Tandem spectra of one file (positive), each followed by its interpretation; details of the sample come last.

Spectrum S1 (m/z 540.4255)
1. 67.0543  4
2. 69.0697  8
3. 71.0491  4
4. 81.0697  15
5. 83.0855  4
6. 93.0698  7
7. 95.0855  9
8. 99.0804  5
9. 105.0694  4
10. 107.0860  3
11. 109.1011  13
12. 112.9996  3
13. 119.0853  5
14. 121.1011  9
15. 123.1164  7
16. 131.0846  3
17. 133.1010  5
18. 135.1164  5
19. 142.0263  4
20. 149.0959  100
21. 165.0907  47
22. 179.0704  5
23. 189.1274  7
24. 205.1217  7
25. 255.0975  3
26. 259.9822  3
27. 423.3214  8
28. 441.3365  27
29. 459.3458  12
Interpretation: The ion is C31H58NO6+. (p = 0.95). Observed at 6.9 min.
Fragment ions: 67.0543: C5H7+ | 69.0697: C5H9+ | 81.0697: C6H9+ | 83.0855: C6H11+ | 93.0698: C7H9+ | 95.0855: C7H11+ | 99.0804: C6H11O+ | 105.0694: C8H9+ | 109.1011: C8H13+ | 119.0853: C9H11+ | 121.1011: C9H13+ | 123.1164: C9H15+ | 133.1010: C10H13+ | 135.1164: C10H15+ | 149.0959: C10H13O+ | 165.0907: C10H13O2+ | 179.0704: C10H11O3+ | 189.1274: C13H17O+ | 205.1217: C13H17O2+ | 441.3365: C29H45O3+ loss of C2H13NO3 | 459.3458: C29H47O4+ loss of C2H11NO2

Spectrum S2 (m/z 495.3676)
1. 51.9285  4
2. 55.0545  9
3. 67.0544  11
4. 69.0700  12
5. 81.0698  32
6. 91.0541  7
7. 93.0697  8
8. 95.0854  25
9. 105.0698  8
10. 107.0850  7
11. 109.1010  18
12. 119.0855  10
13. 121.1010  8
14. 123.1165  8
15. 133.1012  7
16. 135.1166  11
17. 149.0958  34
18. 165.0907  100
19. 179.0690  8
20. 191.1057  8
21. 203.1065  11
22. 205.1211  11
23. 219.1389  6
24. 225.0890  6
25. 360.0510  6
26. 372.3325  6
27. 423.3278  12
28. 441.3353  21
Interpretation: Ion C29H51O6+, likely [M+H]+ of C29H50O6; structure open. (p = 0.93). Observed at 6.9 min.
Fragment ions: 55.0545: C4H7+ | 67.0544: C5H7+ | 69.0700: C5H9+ | 81.0698: C6H9+ | 91.0541: C7H7+ | 93.0697: C7H9+ | 95.0854: C7H11+ | 105.0698: C8H9+ | 107.0850: C8H11+ | 109.1010: C8H13+ | 119.0855: C9H11+ | 121.1010: C9H13+ | 123.1165: C9H15+ | 133.1012: C10H13+ | 135.1166: C10H15+ | 149.0958: C10H13O+ | 165.0907: C10H13O2+ | 191.1057: C12H15O2+ | 203.1065: C13H15O2+ | 205.1211: C13H17O2+ | 219.1389: C14H19O2+ | 423.3278: C29H43O2+ loss of H8O4 | 441.3353: C29H45O3+ loss of 3 H2O

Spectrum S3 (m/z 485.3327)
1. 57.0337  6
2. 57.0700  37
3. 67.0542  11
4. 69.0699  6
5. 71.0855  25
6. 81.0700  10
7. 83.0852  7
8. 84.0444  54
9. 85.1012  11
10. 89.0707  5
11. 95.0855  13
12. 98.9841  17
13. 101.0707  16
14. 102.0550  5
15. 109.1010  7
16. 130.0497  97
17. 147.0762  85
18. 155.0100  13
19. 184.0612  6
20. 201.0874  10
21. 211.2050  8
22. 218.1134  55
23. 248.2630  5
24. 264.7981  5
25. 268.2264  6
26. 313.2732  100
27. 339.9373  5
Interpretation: Ion C24H45N4O6+, likely [M+H]+ of C24H44N4O6; structure open. (p = 0.92). Observed at 7.1 min.
Chance of each structure for C24H44N4O6 [M+H]+: CCCCCCCCCCCCCC(=O)NCC(=O)NC(C)C(=O)NC(CCC(N)=O)C(=O)O (0.46) | other (0.54)
Fragment ions: 57.0337: C3H5O+ | 57.0700: C4H9+ | 67.0542: C5H7+ | 69.0699: C5H9+ | 71.0855: C5H11+ | 81.0700: C6H9+ | 83.0852: C6H11+ | 84.0444: C4H6NO+ | 85.1012: C6H13+ | 89.0707: C3H9N2O+ | 95.0855: C7H11+ | 101.0707: C4H9N2O+ | 102.0550: C4H8NO2+ | 109.1010: C8H13+ | 130.0497: C5H8NO3+ | 147.0762: C5H11N2O3+ | 184.0612: C8H10NO4+ | 201.0874: C8H13N2O4+ | 211.2050: C14H27O+ | 218.1134: C8H16N3O4+ | 268.2264: C16H30NO2+ | 313.2732: C19H37O3+

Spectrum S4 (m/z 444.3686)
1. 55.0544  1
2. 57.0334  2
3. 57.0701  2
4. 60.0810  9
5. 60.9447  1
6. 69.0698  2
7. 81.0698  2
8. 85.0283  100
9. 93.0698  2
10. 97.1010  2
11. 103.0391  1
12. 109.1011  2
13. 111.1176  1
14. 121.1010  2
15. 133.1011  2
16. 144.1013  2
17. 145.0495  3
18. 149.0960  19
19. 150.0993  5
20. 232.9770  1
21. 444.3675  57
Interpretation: Level 3: CAR 18:0;O | C25H49NO5 | [M+H]+. Observed at 7.2 min.
Fragment ions: 60.0810: C3H10N+ | 85.0283: C4H5O2+ | 149.0960: C10H13O+ | 444.3675: precursor

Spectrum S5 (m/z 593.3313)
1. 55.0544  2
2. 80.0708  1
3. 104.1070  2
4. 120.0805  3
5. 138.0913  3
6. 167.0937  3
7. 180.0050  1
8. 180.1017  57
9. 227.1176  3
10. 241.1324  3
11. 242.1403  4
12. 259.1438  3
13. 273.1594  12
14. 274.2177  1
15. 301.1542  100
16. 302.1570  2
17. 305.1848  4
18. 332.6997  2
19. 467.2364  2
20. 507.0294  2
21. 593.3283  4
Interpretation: The ion is C33H45N4O6+. Likely class: Tetrapyrroles and derivatives. (p = 0.92). Observed at 7.5 min.
Fragment ions: 180.1017: C10H14NO2+ | 273.1594: C16H21N2O2+ | 301.1542: C17H21N2O3+ | 305.1848: C17H25N2O3+ | 593.3283: precursor

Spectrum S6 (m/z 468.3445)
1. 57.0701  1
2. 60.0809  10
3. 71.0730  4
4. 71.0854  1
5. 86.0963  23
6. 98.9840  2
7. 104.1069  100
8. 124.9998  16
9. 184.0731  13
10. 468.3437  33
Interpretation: The ion is C23H51NO6P+. May be an in-source fragment. (p = 1.00). Observed at 7.5 min.
Fragment ions: 60.0809: C3H10N+ | 86.0963: C5H12N+ | 104.1069: C5H14NO+ | 124.9998: C2H6O4P+ | 184.0731: C5H15NO4P+ | 468.3437: precursor

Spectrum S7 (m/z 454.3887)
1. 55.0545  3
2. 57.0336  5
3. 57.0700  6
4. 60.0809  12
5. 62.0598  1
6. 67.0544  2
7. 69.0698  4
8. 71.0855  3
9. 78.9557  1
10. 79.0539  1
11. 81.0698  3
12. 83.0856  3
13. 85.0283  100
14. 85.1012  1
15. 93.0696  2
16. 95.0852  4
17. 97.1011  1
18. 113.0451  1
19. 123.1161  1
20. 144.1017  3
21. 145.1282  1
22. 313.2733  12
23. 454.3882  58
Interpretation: The ion is C27H52NO4+. Likely class: Fatty Acyls. (p = 1.00). Observed at 7.6 min.
Fragment ions: 57.0336: C3H5O+ | 57.0700: C4H9+ | 60.0809: C3H10N+ | 85.0283: C4H5O2+ | 95.0852: C7H11+ | 313.2733: C19H37O3+ | 454.3882: precursor

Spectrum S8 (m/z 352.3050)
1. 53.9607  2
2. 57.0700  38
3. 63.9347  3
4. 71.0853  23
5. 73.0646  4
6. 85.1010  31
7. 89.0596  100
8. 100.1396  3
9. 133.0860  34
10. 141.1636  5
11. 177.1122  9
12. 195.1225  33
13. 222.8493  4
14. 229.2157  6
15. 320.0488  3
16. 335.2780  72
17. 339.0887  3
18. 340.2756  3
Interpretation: Ion C18H42NO5+, likely [M+NH4]+ of C18H38O5; structure open. (p = 0.95). Observed at 7.7 min.
Chance of each structure for C18H38O5 [M+NH4]+: 2-[2-[2-(2-decoxyethoxy)ethoxy]ethoxy]ethanol, CCCCCCCCCCOCCOCCOCCOCCO (0.37) | 2-[2-[2-[2-(8-methylnonoxy)ethoxy]ethoxy]ethoxy]ethanol, CC(C)CCCCCCCOCCOCCOCCOCCO (0.05) | other (0.58)
Fragment ions: 57.0700: C4H9+ | 71.0853: C5H11+ | 85.1010: C6H13+ | 141.1636: C10H21+ | 195.1225: C8H19O5+ | 335.2780: C18H39O5+ loss of NH3

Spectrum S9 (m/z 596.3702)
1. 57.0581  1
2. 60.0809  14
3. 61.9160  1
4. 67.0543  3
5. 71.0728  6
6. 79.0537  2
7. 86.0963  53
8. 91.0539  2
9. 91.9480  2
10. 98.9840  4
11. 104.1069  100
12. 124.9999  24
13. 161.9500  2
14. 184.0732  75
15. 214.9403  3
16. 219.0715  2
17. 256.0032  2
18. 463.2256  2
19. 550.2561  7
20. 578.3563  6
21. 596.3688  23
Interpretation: LPC 24:6, C32H54NO7P, [M+H]+; lysophosphatidylcholine by its class-specific fragments. The chain is known only by its carbons and double bonds. Observed at 7.7 min.
Fragment ions: 60.0809: C3H10N+ | 86.0963: C5H12N+ | 98.9840: H4O4P+ | 104.1069: C5H14NO+ | 124.9999: C2H6O4P+ | 184.0732: C5H15NO4P+ | 596.3688: precursor

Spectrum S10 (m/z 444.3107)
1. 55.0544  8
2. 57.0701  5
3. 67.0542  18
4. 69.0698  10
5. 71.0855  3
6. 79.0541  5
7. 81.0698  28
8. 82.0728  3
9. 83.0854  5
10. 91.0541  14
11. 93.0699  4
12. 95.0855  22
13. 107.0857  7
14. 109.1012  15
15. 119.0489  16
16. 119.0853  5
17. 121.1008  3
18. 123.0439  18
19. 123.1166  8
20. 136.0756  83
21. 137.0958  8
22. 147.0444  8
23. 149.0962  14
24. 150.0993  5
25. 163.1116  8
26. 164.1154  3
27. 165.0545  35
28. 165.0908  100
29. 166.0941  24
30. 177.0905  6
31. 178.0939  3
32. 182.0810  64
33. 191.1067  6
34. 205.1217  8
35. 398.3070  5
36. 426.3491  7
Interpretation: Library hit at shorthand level: FA 18:2 amide of tyrosine | C27H41NO4 | [M+H]+. Double-bond position and branching are not determined. Observed at 8.1 min.
Fragment ions: 55.0544: C4H7+ | 57.0701: C4H9+ | 67.0542: C5H7+ | 69.0698: C5H9+ | 79.0541: C6H7+ | 81.0698: C6H9+ | 83.0854: C6H11+ | 91.0541: C7H7+ | 93.0699: C7H9+ | 95.0855: C7H11+ | 109.1012: C8H13+ | 119.0489: C8H7O+ | 119.0853: C9H11+ | 121.1008: C9H13+ | 123.0439: C7H7O2+ | 123.1166: C9H15+ | 136.0756: C8H10NO+ | 147.0444: C9H7O2+ | 149.0962: C10H13O+ | 163.1116: C11H15O+ | 165.0545: C9H9O3+ | 165.0908: C10H13O2+ | 177.0905: C11H13O2+ | 182.0810: C9H12NO3+ | 191.1067: C12H15O2+ | 205.1217: C13H17O2+ | 398.3070: C26H40NO2+ loss of CH2O2

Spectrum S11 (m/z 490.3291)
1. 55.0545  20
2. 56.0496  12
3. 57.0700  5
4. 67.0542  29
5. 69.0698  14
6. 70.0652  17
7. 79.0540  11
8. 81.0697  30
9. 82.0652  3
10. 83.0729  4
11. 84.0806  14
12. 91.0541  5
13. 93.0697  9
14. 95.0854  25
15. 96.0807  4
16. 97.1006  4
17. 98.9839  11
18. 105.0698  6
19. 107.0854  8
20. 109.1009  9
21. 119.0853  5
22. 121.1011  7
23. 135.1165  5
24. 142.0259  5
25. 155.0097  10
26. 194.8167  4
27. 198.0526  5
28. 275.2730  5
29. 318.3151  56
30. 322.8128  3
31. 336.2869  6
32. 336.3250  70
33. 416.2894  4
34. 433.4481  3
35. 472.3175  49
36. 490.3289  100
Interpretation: Ion C25H49NO6P+, likely [M+H]+ of C25H48NO6P; structure open. (p = 0.92). Observed at 8.1 min.
Chance of each structure for C25H48NO6P [M+H]+: CCCCCC=CCC=CCC=CCCCCCCCNCCOP(=O)(O)OCC(O)CO (in silico) (0.06) | other (0.94)
Fragment ions: 55.0545: C4H7+ | 56.0496: C3H6N+ | 57.0700: C4H9+ | 67.0542: C5H7+ | 69.0698: C5H9+ | 70.0652: C4H8N+ | 79.0540: C6H7+ | 81.0697: C6H9+ | 82.0652: C5H8N+ | 84.0806: C5H10N+ | 91.0541: C7H7+ | 93.0697: C7H9+ | 95.0854: C7H11+ | 96.0807: C6H10N+ | 97.1006: C7H13+ | 98.9839: H4O4P+ | 105.0698: C8H9+ | 107.0854: C8H11+ | 109.1009: C8H13+ | 119.0853: C9H11+ | 121.1011: C9H13+ | 135.1165: C10H15+ | 142.0259: C2H9NO4P+ | 155.0097: C3H8O5P+ | 198.0526: C5H13NO5P+ | 275.2730: C20H35+ | 318.3151: C22H40N+ | 336.3250: C22H42NO+ | 472.3175: C25H47NO5P+ loss of H2O | 490.3289: precursor

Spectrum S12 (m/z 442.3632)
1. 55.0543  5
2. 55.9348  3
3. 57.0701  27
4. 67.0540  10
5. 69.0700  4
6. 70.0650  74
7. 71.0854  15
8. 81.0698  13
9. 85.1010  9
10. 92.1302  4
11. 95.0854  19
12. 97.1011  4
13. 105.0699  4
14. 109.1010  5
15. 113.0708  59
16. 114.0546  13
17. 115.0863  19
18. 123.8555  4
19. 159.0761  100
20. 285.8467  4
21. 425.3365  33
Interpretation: Ion C24H48N3O4+, likely [M+H]+ of C24H47N3O4; structure open. Likely class: Carboxylic acids and derivatives. (p = 1.00). Observed at 8.5 min.
Fragment ions: 55.0543: C4H7+ | 57.0701: C4H9+ | 67.0540: C5H7+ | 69.0700: C5H9+ | 70.0650: C4H8N+ | 71.0854: C5H11+ | 81.0698: C6H9+ | 85.1010: C6H13+ | 95.0854: C7H11+ | 105.0699: C8H9+ | 109.1010: C8H13+ | 113.0708: C5H9N2O+ | 114.0546: C5H8NO2+ | 115.0863: C5H11N2O+ | 159.0761: C6H11N2O3+ | 425.3365: C24H45N2O4+ loss of NH3

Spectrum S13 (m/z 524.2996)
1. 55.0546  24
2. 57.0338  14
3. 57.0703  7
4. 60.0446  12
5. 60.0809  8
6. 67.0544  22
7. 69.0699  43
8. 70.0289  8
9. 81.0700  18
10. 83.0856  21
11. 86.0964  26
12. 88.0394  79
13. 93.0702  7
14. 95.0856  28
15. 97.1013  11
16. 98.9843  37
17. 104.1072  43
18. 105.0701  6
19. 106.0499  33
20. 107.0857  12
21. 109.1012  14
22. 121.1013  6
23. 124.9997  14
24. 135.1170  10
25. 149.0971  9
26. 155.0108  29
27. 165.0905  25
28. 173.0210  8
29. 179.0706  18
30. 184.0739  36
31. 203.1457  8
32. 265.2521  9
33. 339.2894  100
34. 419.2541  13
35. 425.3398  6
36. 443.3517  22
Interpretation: [M+H]+ of LPS 18:1, C24H46NO9P. (p = 0.94). Observed at 8.6 min.
Fragment ions: 55.0546: C4H7+ | 57.0338: C3H5O+ | 57.0703: C4H9+ | 60.0446: C2H6NO+ | 60.0809: C3H10N+ | 67.0544: C5H7+ | 69.0699: C5H9+ | 70.0289: C3H4NO+ | 81.0700: C6H9+ | 83.0856: C6H11+ | 86.0964: C5H12N+ | 88.0394: C3H6NO2+ | 93.0702: C7H9+ | 95.0856: C7H11+ | 97.1013: C7H13+ | 98.9843: H4O4P+ | 104.1072: C5H14NO+ | 105.0701: C8H9+ | 106.0499: C3H8NO3+ | 107.0857: C8H11+ | 109.1012: C8H13+ | 121.1013: C9H13+ | 124.9997: C2H6O4P+ | 135.1170: C10H15+ | 155.0108: C3H8O5P+ | 165.0905: C10H13O2+ | 173.0210: C3H10O6P+ | 179.0706: C10H11O3+ | 184.0739: C5H15NO4P+ | 265.2521: C18H33O+ | 339.2894: C21H39O3+ | 419.2541: C21H40O6P+

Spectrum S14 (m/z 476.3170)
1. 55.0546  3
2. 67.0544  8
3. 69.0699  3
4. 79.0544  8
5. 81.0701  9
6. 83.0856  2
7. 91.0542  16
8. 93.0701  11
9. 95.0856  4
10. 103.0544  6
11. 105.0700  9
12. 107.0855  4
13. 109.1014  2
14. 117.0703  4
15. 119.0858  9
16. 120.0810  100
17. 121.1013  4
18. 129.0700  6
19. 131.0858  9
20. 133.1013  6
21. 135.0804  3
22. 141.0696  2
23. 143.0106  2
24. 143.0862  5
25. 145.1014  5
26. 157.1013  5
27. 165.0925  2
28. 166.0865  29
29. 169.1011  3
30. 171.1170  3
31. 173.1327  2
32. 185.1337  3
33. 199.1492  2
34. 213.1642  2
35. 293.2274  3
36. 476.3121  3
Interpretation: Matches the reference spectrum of FA 22:6 amide of phenylalanine: C31H41NO3, ion [M+H]+. Observed at 8.6 min.
Fragment ions: 55.0546: C4H7+ | 67.0544: C5H7+ | 69.0699: C5H9+ | 79.0544: C6H7+ | 81.0701: C6H9+ | 91.0542: C7H7+ | 93.0701: C7H9+ | 95.0856: C7H11+ | 103.0544: C8H7+ | 105.0700: C8H9+ | 107.0855: C8H11+ | 117.0703: C9H9+ | 119.0858: C9H11+ | 120.0810: C8H10N+ | 121.1013: C9H13+ | 129.0700: C10H9+ | 131.0858: C10H11+ | 133.1013: C10H13+ | 135.0804: C9H11O+ | 141.0696: C11H9+ | 143.0862: C11H11+ | 145.1014: C11H13+ | 157.1013: C12H13+ | 166.0865: C9H12NO2+ | 169.1011: C13H13+ | 171.1170: C13H15+ | 173.1327: C13H17+ | 476.3121: precursor

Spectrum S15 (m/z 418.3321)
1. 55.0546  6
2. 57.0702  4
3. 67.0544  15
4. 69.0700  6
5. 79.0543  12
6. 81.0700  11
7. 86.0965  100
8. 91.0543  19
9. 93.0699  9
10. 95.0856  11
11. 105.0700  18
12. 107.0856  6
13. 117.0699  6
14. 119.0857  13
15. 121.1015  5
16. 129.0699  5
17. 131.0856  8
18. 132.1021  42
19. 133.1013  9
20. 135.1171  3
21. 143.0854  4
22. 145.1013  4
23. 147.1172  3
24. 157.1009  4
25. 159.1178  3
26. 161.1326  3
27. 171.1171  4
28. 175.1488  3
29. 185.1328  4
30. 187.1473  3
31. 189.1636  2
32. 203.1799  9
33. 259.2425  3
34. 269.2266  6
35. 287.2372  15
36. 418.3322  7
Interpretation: Ion C26H44NO3+, likely [M+H]+ of C26H43NO3; structure open. Likely class: Carboxylic acids and derivatives. (p = 0.97). Observed at 8.7 min.
Fragment ions: 55.0546: C4H7+ | 67.0544: C5H7+ | 69.0700: C5H9+ | 79.0543: C6H7+ | 81.0700: C6H9+ | 86.0965: C5H12N+ | 91.0543: C7H7+ | 93.0699: C7H9+ | 95.0856: C7H11+ | 105.0700: C8H9+ | 107.0856: C8H11+ | 117.0699: C9H9+ | 119.0857: C9H11+ | 121.1015: C9H13+ | 129.0699: C10H9+ | 131.0856: C10H11+ | 132.1021: C6H14NO2+ | 133.1013: C10H13+ | 171.1171: C13H15+ | 203.1799: C15H23+ | 269.2266: C20H29+ | 287.2372: C20H31O+ | 418.3322: precursor

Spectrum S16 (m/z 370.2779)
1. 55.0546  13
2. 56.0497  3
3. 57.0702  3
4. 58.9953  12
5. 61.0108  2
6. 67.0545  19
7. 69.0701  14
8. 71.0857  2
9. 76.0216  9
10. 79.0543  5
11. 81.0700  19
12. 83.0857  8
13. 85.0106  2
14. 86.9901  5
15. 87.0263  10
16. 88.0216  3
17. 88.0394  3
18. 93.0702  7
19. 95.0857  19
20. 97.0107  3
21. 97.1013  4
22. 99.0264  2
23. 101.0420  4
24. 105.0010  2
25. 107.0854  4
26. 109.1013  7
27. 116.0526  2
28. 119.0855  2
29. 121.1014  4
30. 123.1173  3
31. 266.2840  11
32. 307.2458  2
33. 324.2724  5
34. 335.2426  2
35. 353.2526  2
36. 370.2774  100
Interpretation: Ion formula probably C21H40NO2S+. (p = 0.66). Observed at 8.8 min.
Chance of each structure for C21H39NO2S [M+H]+: CCCCCCCCC=CCCCCCCCC1NC(C(=O)O)CS1 (in silico) (0.16) | other (0.84)
Fragment ions: 55.0546: C4H7+ | 56.0497: C3H6N+ | 57.0702: C4H9+ | 58.9953: C2H3S+ | 61.0108: C2H5S+ | 67.0545: C5H7+ | 69.0701: C5H9+ | 71.0857: C5H11+ | 76.0216: C2H6NS+ | 79.0543: C6H7+ | 81.0700: C6H9+ | 83.0857: C6H11+ | 85.0106: C4H5S+ | 86.9901: C3H3OS+ | 87.0263: C4H7S+ | 88.0216: C3H6NS+ | 88.0394: C3H6NO2+ | 93.0702: C7H9+ | 95.0857: C7H11+ | 97.0107: C5H5S+ | 97.1013: C7H13+ | 99.0264: C5H7S+ | 101.0420: C5H9S+ | 105.0010: C3H5O2S+ | 107.0854: C8H11+ | 109.1013: C8H13+ | 116.0526: C5H10NS+ | 119.0855: C9H11+ | 121.1014: C9H13+ | 123.1173: C9H15+ | 266.2840: C18H36N+ | 307.2458: C20H35S+ loss of CH5NO2 | 324.2724: C20H38NS+ loss of CH2O2 | 353.2526: C21H37O2S+ loss of NH3 | 370.2774: precursor

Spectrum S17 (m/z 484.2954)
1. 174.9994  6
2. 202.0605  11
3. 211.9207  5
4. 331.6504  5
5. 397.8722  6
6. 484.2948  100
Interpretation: No annotation. Observed at 9.0 min.

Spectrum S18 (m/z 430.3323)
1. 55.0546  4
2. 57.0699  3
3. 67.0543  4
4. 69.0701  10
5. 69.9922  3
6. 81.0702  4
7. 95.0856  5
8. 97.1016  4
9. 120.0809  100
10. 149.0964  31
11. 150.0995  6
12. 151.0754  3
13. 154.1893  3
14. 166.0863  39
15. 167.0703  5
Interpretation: Ion C27H44NO3+, likely [M+H]+ of C27H43NO3; structure open. (p = 0.95). Observed at 9.1 min.
Fragment ions: 67.0543: C5H7+ | 69.0701: C5H9+ | 95.0856: C7H11+ | 97.1016: C7H13+ | 120.0809: C8H10N+ | 149.0964: C10H13O+ | 166.0863: C9H12NO2+ | 167.0703: C9H11O3+

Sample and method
Organism: Mus musculus
Instrument: Q Exactive
Data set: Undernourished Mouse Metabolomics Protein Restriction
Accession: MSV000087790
